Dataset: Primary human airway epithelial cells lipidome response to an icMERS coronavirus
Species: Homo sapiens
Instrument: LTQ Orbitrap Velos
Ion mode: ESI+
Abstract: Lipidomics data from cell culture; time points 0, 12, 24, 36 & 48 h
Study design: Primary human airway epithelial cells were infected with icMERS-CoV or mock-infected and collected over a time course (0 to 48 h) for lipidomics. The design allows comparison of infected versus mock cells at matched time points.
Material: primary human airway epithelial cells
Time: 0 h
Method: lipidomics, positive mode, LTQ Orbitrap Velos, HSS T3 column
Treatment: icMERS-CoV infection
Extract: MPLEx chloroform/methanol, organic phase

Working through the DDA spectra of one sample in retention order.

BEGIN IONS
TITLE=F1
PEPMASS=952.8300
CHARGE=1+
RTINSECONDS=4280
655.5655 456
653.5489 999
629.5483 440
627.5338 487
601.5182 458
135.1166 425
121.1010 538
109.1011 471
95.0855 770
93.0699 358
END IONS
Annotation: triacylglycerol; TG 58:6; C61H106O6; [M+NH4]+.
Fragment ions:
  93.0699 C7H9+
  95.0855 C7H11+
  109.1011 C8H13+
  121.1010 C9H13+
  135.1166 C10H15+
  601.5182 C39H69O4+
  627.5338 C41H71O4+
  629.5483 C41H73O4+
  653.5489 C43H73O4+
  655.5655 C43H75O4+

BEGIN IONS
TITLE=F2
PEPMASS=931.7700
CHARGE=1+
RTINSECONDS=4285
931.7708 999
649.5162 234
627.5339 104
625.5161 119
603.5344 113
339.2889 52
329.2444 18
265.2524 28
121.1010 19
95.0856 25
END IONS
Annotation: C59H104NaO6+; most likely C59H104O6 as [M+Na]+. No structure assigned. Likely class: Glycerolipids.
Fragment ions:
  95.0856 C7H11+
  121.1010 C9H13+
  265.2524 C18H33O+
  329.2444 C20H34NaO2+
  339.2889 C21H39O3+
  603.5344 C39H71O4+
  931.7708 C59H104NaO6+ (precursor)

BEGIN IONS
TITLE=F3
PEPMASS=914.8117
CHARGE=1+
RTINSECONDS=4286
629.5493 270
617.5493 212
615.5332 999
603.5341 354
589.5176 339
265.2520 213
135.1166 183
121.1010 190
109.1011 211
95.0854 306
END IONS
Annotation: Lipid: TG 55:4 (C58H104O6, [M+NH4]+).
Fragment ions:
  95.0854 C7H11+
  109.1011 C8H13+
  121.1010 C9H13+
  135.1166 C10H15+
  265.2520 C18H33O+
  589.5176 C38H69O4+
  603.5341 C39H71O4+
  615.5332 C40H71O4+
  617.5493 C40H73O4+
  629.5493 C41H73O4+

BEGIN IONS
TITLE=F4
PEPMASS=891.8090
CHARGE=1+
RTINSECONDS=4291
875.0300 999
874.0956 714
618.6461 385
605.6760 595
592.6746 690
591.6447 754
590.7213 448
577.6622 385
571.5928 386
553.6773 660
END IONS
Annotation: Not annotated.

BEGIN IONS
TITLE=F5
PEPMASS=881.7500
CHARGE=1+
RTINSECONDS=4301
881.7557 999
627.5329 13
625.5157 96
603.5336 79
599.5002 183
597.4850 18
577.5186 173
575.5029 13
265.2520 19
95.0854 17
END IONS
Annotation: C55H102NaO6+; most likely C55H102O6 as [M+Na]+. No structure assigned. Likely class: Glycerolipids.
Fragment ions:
  95.0854 C7H11+
  265.2520 C18H33O+
  575.5029 C37H67O4+
  577.5186 C37H69O4+
  597.4850 C37H66NaO4+
  625.5157 C39H70NaO4+
  881.7557 C55H102NaO6+ (precursor)

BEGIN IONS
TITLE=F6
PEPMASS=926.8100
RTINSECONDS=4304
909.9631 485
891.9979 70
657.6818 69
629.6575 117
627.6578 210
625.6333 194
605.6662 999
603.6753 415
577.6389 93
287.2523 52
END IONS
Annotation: No confident match or formula.

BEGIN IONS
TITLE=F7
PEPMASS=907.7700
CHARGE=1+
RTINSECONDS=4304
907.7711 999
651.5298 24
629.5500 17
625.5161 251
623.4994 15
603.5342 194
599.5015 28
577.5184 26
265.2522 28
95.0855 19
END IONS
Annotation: C57H104NaO6+; most likely C57H104O6 as [M+Na]+. No structure assigned. Likely class: Glycerolipids.
Fragment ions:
  95.0855 C7H11+
  265.2522 C18H33O+
  577.5184 C37H69O4+
  603.5342 C39H71O4+
  623.4994 C39H68NaO4+
  629.5500 C41H73O4+
  651.5298 C41H72NaO4+
  907.7711 C57H104NaO6+ (precursor)

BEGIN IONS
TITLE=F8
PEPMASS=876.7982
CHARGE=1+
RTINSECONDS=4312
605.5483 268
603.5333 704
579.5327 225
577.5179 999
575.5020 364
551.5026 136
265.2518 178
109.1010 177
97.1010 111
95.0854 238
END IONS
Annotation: Lipid: TG 52:2 (C55H102O6, [M+NH4]+).
Fragment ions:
  95.0854 C7H11+
  97.1010 C7H13+
  109.1010 C8H13+
  265.2518 C18H33O+
  551.5026 C35H67O4+
  575.5020 C37H67O4+
  577.5179 C37H69O4+
  579.5327 C37H71O4+
  603.5333 C39H71O4+
  605.5483 C39H73O4+

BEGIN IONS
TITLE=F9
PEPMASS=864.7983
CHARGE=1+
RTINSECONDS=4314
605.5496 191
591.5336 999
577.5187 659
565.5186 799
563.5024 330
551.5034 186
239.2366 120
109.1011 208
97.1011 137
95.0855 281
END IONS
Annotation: [M+NH4]+ of TG 51:1, C54H102O6 (rule-based lipid annotation). Sum composition; the individual chains are not resolved.
Fragment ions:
  95.0855 C7H11+
  97.1011 C7H13+
  109.1011 C8H13+
  239.2366 C16H31O+
  551.5034 C35H67O4+
  563.5024 C36H67O4+
  565.5186 C36H69O4+
  577.5187 C37H69O4+
  591.5336 C38H71O4+
  605.5496 C39H73O4+

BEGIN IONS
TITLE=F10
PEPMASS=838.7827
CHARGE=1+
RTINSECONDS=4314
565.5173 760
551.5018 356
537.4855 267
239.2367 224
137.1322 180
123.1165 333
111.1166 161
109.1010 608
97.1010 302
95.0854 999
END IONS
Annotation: triacylglycerol; TG 49:0; C52H100O6; [M+NH4]+. Sum composition; the individual chains are not resolved.
Fragment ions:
  95.0854 C7H11+
  97.1010 C7H13+
  109.1010 C8H13+
  111.1166 C8H15+
  123.1165 C9H15+
  137.1322 C10H17+
  239.2367 C16H31O+
  537.4855 C34H65O4+
  551.5018 C35H67O4+
  565.5173 C36H69O4+

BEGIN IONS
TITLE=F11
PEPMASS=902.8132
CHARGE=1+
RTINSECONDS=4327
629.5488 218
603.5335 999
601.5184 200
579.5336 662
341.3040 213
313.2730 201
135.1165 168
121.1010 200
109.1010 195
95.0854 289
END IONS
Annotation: triacylglycerol; TG 54:3; C57H104O6; [M+NH4]+.
Fragment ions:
  95.0854 C7H11+
  109.1010 C8H13+
  121.1010 C9H13+
  135.1165 C10H15+
  313.2730 C19H37O3+
  341.3040 C21H41O3+
  579.5336 C37H71O4+
  601.5184 C39H69O4+
  603.5335 C39H71O4+
  629.5488 C41H73O4+

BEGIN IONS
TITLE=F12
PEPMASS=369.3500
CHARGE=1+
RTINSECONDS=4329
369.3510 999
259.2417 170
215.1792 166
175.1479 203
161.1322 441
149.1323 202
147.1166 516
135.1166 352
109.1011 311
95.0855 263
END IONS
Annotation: Ion formula C27H45+; adduct and structure open. Likely class: Steroids and steroid derivatives.
Fragment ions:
  95.0855 C7H11+
  109.1011 C8H13+
  135.1166 C10H15+
  147.1166 C11H15+
  149.1323 C11H17+
  161.1322 C12H17+
  175.1479 C13H19+
  215.1792 C16H23+
  259.2417 C19H31+
  369.3510 C27H45+ (precursor)

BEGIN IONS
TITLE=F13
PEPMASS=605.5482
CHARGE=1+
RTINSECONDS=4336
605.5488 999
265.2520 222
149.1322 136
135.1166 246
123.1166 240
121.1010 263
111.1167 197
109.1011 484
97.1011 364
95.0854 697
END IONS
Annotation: Ion formula C39H73O4+; adduct and structure open. Likely class: Glycerolipids.
Fragment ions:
  95.0854 C7H11+
  97.1011 C7H13+
  109.1011 C8H13+
  111.1167 C8H15+
  121.1010 C9H13+
  123.1166 C9H15+
  135.1166 C10H15+
  149.1322 C11H17+
  265.2520 C18H33O+
  605.5488 C39H73O4+ (precursor)

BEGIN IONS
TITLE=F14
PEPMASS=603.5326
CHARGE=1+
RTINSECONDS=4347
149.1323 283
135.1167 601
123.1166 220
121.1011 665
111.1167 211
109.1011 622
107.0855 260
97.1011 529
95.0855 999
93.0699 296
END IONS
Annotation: Ion formula C39H71O4+; adduct and structure open. Likely class: Glycerolipids.
Fragment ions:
  93.0699 C7H9+
  95.0855 C7H11+
  97.1011 C7H13+
  107.0855 C8H11+
  109.1011 C8H13+
  111.1167 C8H15+
  121.1011 C9H13+
  123.1166 C9H15+
  135.1167 C10H15+
  149.1323 C11H17+

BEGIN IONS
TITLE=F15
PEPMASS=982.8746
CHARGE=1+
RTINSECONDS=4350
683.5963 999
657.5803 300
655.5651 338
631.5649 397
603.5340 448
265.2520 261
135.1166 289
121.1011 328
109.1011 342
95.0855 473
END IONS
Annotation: [M+NH4]+ of TG 60:5, C63H112O6 (rule-based lipid annotation).
Fragment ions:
  95.0855 C7H11+
  109.1011 C8H13+
  121.1011 C9H13+
  135.1166 C10H15+
  265.2520 C18H33O+
  603.5340 C39H71O4+
  631.5649 C41H75O4+
  655.5651 C43H75O4+
  657.5803 C43H77O4+
  683.5963 C45H79O4+

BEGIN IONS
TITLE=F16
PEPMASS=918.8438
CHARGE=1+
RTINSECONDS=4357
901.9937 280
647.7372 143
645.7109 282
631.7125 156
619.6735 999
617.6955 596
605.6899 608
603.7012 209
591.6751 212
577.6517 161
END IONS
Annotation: Ion formula C58H112NO6+; adduct and structure open. Likely class: Glycerolipids.
Fragment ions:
  617.6955 C44H89+
  619.6735 C43H87O+
  631.7125 C45H91+

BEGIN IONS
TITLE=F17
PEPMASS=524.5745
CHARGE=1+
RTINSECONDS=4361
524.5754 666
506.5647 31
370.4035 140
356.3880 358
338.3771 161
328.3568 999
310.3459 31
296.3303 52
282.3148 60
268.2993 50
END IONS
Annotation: Ion formula C35H74NO+; adduct and structure open. Likely class: Organonitrogen compounds.
Fragment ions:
  268.2993 C18H38N+
  282.3148 C19H40N+
  296.3303 C20H42N+
  328.3568 C21H46NO+
  338.3771 C23H48N+
  356.3880 C23H50NO+
  370.4035 C24H52NO+
  524.5754 C35H74NO+ (precursor)

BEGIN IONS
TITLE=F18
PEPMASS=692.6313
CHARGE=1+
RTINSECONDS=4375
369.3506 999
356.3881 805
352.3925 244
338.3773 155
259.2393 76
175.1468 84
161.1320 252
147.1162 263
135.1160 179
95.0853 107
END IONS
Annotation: Ion formula C47H82NO2+; adduct and structure open. Likely class: Steroids and steroid derivatives.
Fragment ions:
  95.0853 C7H11+
  135.1160 C10H15+
  147.1162 C11H15+
  161.1320 C12H17+
  338.3773 C23H48N+
  352.3925 C24H50N+
  356.3881 C23H50NO+
  369.3506 C27H45+

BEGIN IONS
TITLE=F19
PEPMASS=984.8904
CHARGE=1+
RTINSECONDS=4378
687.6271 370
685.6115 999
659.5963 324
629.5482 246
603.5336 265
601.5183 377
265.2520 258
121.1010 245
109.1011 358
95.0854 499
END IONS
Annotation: [M+NH4]+ of TG 60:4, C63H114O6 (rule-based lipid annotation).
Fragment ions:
  95.0854 C7H11+
  109.1011 C8H13+
  121.1010 C9H13+
  265.2520 C18H33O+
  601.5183 C39H69O4+
  603.5336 C39H71O4+
  629.5482 C41H73O4+
  659.5963 C43H79O4+
  685.6115 C45H81O4+
  687.6271 C45H83O4+

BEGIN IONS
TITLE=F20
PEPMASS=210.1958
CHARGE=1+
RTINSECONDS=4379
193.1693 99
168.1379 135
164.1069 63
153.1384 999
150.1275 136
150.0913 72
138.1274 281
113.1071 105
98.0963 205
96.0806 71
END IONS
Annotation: C12H24N3+; most likely C12H23N3 as [M+H]+. No structure assigned.
Fragment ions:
  96.0806 C6H10N+
  98.0963 C6H12N+
  113.1071 C6H13N2+
  138.1274 C9H16N+
  150.1275 C10H16N+
  153.1384 C9H17N2+
  193.1693 C12H21N2+

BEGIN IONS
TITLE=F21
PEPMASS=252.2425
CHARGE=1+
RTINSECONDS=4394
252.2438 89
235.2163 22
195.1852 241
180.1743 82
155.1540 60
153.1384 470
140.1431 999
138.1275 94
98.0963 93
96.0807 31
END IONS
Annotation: C15H30N3+; most likely C15H29N3 as [M+H]+. No structure assigned.
Fragment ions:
  98.0963 C6H12N+
  138.1275 C9H16N+
  140.1431 C9H18N+
  153.1384 C9H17N2+
  155.1540 C9H19N2+
  180.1743 C12H22N+
  195.1852 C12H23N2+
  252.2438 C15H30N3+ (precursor)

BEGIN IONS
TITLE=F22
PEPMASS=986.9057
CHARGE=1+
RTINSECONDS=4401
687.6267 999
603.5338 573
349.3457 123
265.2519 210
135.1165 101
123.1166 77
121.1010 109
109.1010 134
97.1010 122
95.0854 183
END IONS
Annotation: Lipid: TG 60:3 (C63H116O6, [M+NH4]+). Only the total of carbons and double bonds is known.
Fragment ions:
  95.0854 C7H11+
  97.1010 C7H13+
  109.1010 C8H13+
  121.1010 C9H13+
  123.1166 C9H15+
  135.1165 C10H15+
  265.2519 C18H33O+
  349.3457 C24H45O+
  603.5338 C39H71O4+
  687.6267 C45H83O4+

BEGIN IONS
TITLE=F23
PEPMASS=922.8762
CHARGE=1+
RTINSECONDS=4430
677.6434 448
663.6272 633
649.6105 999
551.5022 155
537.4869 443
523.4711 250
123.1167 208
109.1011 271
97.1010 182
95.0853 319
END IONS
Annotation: triacylglycerol; TG 55:0; C58H112O6; [M+NH4]+. Only the total of carbons and double bonds is known.
Fragment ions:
  95.0853 C7H11+
  97.1010 C7H13+
  109.1011 C8H13+
  123.1167 C9H15+
  523.4711 C33H63O4+
  537.4869 C34H65O4+
  551.5022 C35H67O4+
  649.6105 C42H81O4+
  663.6272 C43H83O4+
  677.6434 C44H85O4+

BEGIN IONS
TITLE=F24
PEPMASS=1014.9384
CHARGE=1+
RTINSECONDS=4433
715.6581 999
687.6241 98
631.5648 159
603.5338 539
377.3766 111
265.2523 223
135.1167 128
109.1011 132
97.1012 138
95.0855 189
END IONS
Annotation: Lipid: TG 62:3 (C65H120O6, [M+NH4]+).
Fragment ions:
  95.0855 C7H11+
  97.1012 C7H13+
  109.1011 C8H13+
  135.1167 C10H15+
  265.2523 C18H33O+
  377.3766 C26H49O+
  603.5338 C39H71O4+
  631.5648 C41H75O4+
  715.6581 C47H87O4+

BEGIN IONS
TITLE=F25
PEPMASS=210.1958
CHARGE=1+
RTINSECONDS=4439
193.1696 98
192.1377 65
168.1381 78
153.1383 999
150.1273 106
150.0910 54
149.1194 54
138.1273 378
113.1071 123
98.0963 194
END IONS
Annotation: C12H24N3+; most likely C12H23N3 as [M+H]+. No structure assigned.
Fragment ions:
  98.0963 C6H12N+
  113.1071 C6H13N2+
  138.1273 C9H16N+
  150.1273 C10H16N+
  153.1383 C9H17N2+
  193.1696 C12H21N2+

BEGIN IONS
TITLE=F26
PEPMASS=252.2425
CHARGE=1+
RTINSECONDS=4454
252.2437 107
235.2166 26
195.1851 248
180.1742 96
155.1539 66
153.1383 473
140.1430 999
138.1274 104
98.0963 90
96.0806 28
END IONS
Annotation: C15H30N3+; most likely C15H29N3 as [M+H]+. No structure assigned.
Fragment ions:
  98.0963 C6H12N+
  138.1274 C9H16N+
  140.1430 C9H18N+
  153.1383 C9H17N2+
  155.1539 C9H19N2+
  180.1742 C12H22N+
  195.1851 C12H23N2+
  252.2437 C15H30N3+ (precursor)

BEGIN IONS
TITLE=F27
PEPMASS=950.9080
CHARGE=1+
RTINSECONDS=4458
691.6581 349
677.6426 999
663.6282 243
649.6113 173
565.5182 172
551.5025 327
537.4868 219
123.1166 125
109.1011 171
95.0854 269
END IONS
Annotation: triacylglycerol; TG 57:0; C60H116O6; [M+NH4]+.
Fragment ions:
  95.0854 C7H11+
  109.1011 C8H13+
  123.1166 C9H15+
  537.4868 C34H65O4+
  551.5025 C35H67O4+
  565.5182 C36H69O4+
  649.6113 C42H81O4+
  663.6282 C43H83O4+
  677.6426 C44H85O4+
  691.6581 C45H87O4+

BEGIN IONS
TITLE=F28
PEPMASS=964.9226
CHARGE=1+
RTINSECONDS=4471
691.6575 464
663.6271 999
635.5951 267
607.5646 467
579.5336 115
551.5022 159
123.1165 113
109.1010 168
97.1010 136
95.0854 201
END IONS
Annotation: [M+NH4]+ of TG 58:0, C61H118O6 (rule-based lipid annotation).
Fragment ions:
  95.0854 C7H11+
  97.1010 C7H13+
  109.1010 C8H13+
  123.1165 C9H15+
  551.5022 C35H67O4+
  579.5336 C37H71O4+
  607.5646 C39H75O4+
  635.5951 C41H79O4+
  663.6271 C43H83O4+
  691.6575 C45H87O4+

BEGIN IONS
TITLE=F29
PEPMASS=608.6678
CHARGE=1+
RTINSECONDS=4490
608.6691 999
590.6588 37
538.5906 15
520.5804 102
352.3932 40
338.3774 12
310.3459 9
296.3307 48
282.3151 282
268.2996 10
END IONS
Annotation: Ion formula C41H86NO+; adduct and structure open.
Fragment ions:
  282.3151 C19H40N+
  296.3307 C20H42N+
  338.3774 C23H48N+
  352.3932 C24H50N+
  520.5804 C36H74N+
  538.5906 C36H76NO+
  590.6588 C41H84N+
  608.6691 C41H86NO+ (precursor)

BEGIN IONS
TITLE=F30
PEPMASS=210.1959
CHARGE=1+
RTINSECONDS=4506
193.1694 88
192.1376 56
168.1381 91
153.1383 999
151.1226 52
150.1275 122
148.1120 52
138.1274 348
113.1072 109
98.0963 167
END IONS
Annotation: C12H24N3+; most likely C12H23N3 as [M+H]+. No structure assigned.
Fragment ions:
  98.0963 C6H12N+
  113.1072 C6H13N2+
  138.1274 C9H16N+
  150.1275 C10H16N+
  151.1226 C9H15N2+
  153.1383 C9H17N2+
  193.1694 C12H21N2+

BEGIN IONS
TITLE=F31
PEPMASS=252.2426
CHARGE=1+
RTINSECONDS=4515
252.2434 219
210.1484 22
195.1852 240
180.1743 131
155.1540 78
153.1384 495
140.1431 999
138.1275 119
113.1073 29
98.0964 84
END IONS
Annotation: C15H30N3+; most likely C15H29N3 as [M+H]+. No structure assigned.
Fragment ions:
  98.0964 C6H12N+
  138.1275 C9H16N+
  140.1431 C9H18N+
  153.1384 C9H17N2+
  155.1540 C9H19N2+
  180.1743 C12H22N+
  195.1852 C12H23N2+
  252.2434 C15H30N3+ (precursor)

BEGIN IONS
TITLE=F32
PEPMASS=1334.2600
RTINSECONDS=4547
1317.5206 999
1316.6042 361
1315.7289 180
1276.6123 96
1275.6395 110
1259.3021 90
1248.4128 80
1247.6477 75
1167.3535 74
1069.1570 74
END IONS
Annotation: Not annotated.

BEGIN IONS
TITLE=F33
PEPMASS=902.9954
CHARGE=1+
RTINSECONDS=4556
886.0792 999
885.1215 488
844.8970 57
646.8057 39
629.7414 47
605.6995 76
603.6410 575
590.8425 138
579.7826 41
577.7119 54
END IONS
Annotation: No annotation.

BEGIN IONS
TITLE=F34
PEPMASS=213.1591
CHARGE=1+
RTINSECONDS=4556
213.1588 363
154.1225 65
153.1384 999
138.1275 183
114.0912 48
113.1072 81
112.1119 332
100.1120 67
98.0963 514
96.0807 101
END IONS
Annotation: Ion formula C11H21N2O2+; adduct and structure open.
Fragment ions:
  96.0807 C6H10N+
  98.0963 C6H12N+
  100.1120 C6H14N+
  112.1119 C7H14N+
  113.1072 C6H13N2+
  114.0912 C6H12NO+
  138.1275 C9H16N+
  153.1384 C9H17N2+
  154.1225 C9H16NO+
  213.1588 C11H21N2O2+ (precursor)

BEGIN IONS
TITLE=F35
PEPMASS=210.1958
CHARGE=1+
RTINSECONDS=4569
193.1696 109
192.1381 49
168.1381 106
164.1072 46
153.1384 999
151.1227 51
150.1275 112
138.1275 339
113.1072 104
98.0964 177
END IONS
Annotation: C12H24N3+; most likely C12H23N3 as [M+H]+. No structure assigned.
Fragment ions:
  98.0964 C6H12N+
  113.1072 C6H13N2+
  138.1275 C9H16N+
  150.1275 C10H16N+
  151.1227 C9H15N2+
  153.1384 C9H17N2+
  193.1696 C12H21N2+

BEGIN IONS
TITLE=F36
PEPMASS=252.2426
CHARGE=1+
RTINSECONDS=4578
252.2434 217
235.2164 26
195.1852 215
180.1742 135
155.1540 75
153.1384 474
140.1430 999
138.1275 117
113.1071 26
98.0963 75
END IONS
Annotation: C15H30N3+; most likely C15H29N3 as [M+H]+. No structure assigned.
Fragment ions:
  98.0963 C6H12N+
  138.1275 C9H16N+
  140.1430 C9H18N+
  153.1384 C9H17N2+
  155.1540 C9H19N2+
  180.1742 C12H22N+
  195.1852 C12H23N2+
  252.2434 C15H30N3+ (precursor)

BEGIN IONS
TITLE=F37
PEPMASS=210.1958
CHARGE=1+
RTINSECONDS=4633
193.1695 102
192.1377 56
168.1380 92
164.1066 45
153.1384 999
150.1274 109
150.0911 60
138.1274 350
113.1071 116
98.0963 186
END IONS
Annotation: C12H24N3+; most likely C12H23N3 as [M+H]+. No structure assigned.
Fragment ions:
  98.0963 C6H12N+
  113.1071 C6H13N2+
  138.1274 C9H16N+
  150.1274 C10H16N+
  153.1384 C9H17N2+
  193.1695 C12H21N2+

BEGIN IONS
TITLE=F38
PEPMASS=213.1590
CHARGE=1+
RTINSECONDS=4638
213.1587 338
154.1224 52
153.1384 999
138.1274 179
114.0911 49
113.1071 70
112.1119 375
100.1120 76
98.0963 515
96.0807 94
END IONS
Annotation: Ion formula C11H21N2O2+; adduct and structure open.
Fragment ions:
  96.0807 C6H10N+
  98.0963 C6H12N+
  100.1120 C6H14N+
  112.1119 C7H14N+
  113.1071 C6H13N2+
  114.0911 C6H12NO+
  138.1274 C9H16N+
  153.1384 C9H17N2+
  154.1224 C9H16NO+
  213.1587 C11H21N2O2+ (precursor)
